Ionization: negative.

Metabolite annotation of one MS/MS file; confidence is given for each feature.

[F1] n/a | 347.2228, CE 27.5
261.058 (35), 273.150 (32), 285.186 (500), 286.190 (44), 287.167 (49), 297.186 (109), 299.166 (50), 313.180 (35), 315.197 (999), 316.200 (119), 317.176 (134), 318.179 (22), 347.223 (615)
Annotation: Likely formula C21H32O4 ([M-H]-, ion C21H31O4-). Confidence 0.97.
Peaks: 285.186 = C19H25O2- (C2H6O2 lost); 297.186 = C20H25O2- (CH6O2 lost); 299.166 = C19H23O3- (C2H8O lost); 315.197 = C20H27O3- (CH4O lost); 317.176 = C19H25O4- (C2H6 lost); 347.223 = precursor

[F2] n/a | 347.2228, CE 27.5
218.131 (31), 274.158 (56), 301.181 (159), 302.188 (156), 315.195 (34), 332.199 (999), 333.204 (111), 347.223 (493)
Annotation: Likely formula C21H32O4 ([M-H]-, ion C21H31O4-). Class: Prenol lipids. Confidence 0.99.
Peaks: 301.181 = C19H25O3- (C2H6O lost); 332.199 = C20H28O4-•; 347.223 = precursor
Structure candidates for C21H32O4 [M-H]-, most likely first: 0.07 COc1c(C(C)C)cc(O)c2c1CCC1C2(C)CCC(O)C1(C)CO; 0.04 COc1c(C(C)C)cc2c(c1O)C1(CO)CCCC(C)(CO)C1CC2; 0.89 other

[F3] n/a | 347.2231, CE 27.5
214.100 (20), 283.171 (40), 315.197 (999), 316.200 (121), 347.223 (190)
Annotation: Likely formula C21H32O4 ([M-H]-, ion C21H31O4-). Class: Prenol lipids. Confidence 0.98.
Peaks: 283.171 = C19H23O2- (C2H8O2 lost); 315.197 = C20H27O3- (CH4O lost); 347.223 = precursor
Structure candidates for C21H32O4 [M-H]-, most likely first: 0.19 Taxodistine a, COC1c2cc(C(C)C)c(O)c(O)c2C2(C)CCCC(C)(C)C2C1O; 0.81 other

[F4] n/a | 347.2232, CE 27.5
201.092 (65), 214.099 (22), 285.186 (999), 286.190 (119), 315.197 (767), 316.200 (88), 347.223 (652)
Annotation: Likely formula C21H32O4 ([M-H]-, ion C21H31O4-). Class: Prenol lipids. Confidence 0.99.
Peaks: 201.092 = C13H13O2-; 285.186 = C19H25O2- (C2H6O2 lost); 315.197 = C20H27O3- (CH4O lost); 347.223 = precursor

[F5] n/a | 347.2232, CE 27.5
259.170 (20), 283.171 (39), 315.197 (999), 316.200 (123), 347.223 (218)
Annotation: Ion formula C21H31O4-; adduct and structure open. Confidence 0.95.
Peaks: 315.197 = C20H27O3- (CH4O lost); 347.223 = precursor

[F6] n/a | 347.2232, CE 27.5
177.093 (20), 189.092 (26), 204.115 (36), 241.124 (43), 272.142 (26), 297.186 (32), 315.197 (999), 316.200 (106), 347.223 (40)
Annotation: Likely formula C21H32O4 ([M-H]-, ion C21H31O4-). Class: Prenol lipids. Confidence 0.97.
Peaks: 315.197 = C20H27O3- (CH4O lost); 347.223 = precursor
Structure candidates for C21H32O4 [M-H]-, most likely first: 0.19 Taxodistine a, COC1c2cc(C(C)C)c(O)c(O)c2C2(C)CCCC(C)(C)C2C1O; 0.81 other

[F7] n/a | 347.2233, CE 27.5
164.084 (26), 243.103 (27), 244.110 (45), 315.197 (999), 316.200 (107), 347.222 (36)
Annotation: Likely formula C21H32O4 ([M-H]-, ion C21H31O4-). Class: Prenol lipids. Confidence 0.99.
Peaks: 315.197 = C20H27O3- (CH4O lost); 347.222 = precursor
Structure candidates for C21H32O4 [M-H]-, most likely first: 0.19 Taxodistine a, COC1c2cc(C(C)C)c(O)c(O)c2C2(C)CCCC(C)(C)C2C1O; 0.81 other

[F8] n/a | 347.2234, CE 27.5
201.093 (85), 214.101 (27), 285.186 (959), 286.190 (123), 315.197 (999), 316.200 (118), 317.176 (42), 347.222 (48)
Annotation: Likely formula C21H32O4 ([M-H]-, ion C21H31O4-). Confidence 0.99.
Peaks: 201.093 = C13H13O2-; 285.186 = C19H25O2- (C2H6O2 lost); 315.197 = C20H27O3- (CH4O lost); 317.176 = C19H25O4- (C2H6 lost); 347.222 = precursor
